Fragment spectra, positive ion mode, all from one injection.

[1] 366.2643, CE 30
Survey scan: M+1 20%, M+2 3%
88.1123:999[C5H14N+] 213.1929:68
The ion is C21H36NO4+. (p = 0.94). RT = 751 s

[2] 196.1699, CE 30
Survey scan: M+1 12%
81.0700:8[C6H9+] 84.0446:8[C4H6NO+] 95.0854:6[C7H11+] 196.1698:999[C12H22NO+ precursor]
The ion is C12H22NO+. (p = 1.00). RT = 750 s

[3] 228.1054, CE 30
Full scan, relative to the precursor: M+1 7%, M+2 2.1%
106.0653:57[C7H8N+] 168.0486:10[C8H10NOS+ (loss of C3H8O)] 170.0638:10[C8H12NOS+ (loss of C3H6O)] 185.0506:26[C8H11NO2S+•] 186.0584:148[C8H12NO2S+ (loss of C3H6)] 228.1053:999[C11H18NO2S+ precursor]
Ion C11H18NO2S+; neutral C11H17NO2S, RDBE 4; structure open. RT = 752 s

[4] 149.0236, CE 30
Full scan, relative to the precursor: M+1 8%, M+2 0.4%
77.8950:5 93.0335:25[C6H5O+ (loss of C2O2)] 111.0443:8 121.0285:223[C7H5O2+ (loss of CO)] 121.0395:52 149.0236:999[C8H5O3+ precursor]
The ion is C8H5O3+. (p = 1.00). RT = 750 s

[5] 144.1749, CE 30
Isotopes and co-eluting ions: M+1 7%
71.0856:57[C5H11+ (loss of C4H11N)] 74.0966:408[C4H12N+ (loss of C5H10)] 102.1280:78[C6H16N+ (loss of C3H6)] 144.1748:999[C9H22N+ precursor]
Ion C9H22N+, likely [M+H]+ of C9H21N; structure open. Class: Organonitrogen compounds. (p = 0.98). RT = 749 s

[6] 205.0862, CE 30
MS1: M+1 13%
121.0288:17 149.0235:999[C8H5O3+ (loss of C4H8)]
The ion is C12H13O3+. (p = 0.97). RT = 750 s.
Ranked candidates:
- 4-acetyl-2-prop-2-enoxybenzaldehyde, C=CCOc1cc(C(C)=O)ccc1C=O as [M+H]+: 0.06
- Monobutyl phthalate, CCCCOC(=O)c1ccccc1C(=O)O as [M+H-H2O]+: 0.04
- something else: 0.90

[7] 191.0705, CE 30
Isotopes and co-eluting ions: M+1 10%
121.0288:26 149.0235:999[C8H5O3+ (loss of C3H6)] 167.0339:11
The ion is C11H11O3+. (p = 0.99). RT = 749 s.
Ranked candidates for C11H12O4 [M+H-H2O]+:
- 2-propoxycarbonylbenzoic acid, CCCOC(=O)c1ccccc1C(=O)O: 0.40
- something else: 0.60

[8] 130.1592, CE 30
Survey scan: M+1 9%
74.0964:88[C4H12N+ (loss of C4H8)] 86.0966:11 88.1122:484[C5H14N+ (loss of C3H6)] 90.1111:9 130.1591:999[C8H20N+ precursor]
The ion is C8H20N+. Class: Organonitrogen compounds. (p = 1.00). RT = 750 s

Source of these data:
Species: Arabidopsis thaliana
Acquired on: Thermo Q Exactive HF hybrid Orbitrap
Run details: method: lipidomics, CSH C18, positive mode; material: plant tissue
Title: Arabidopsis Nit1 knockout metabolomics
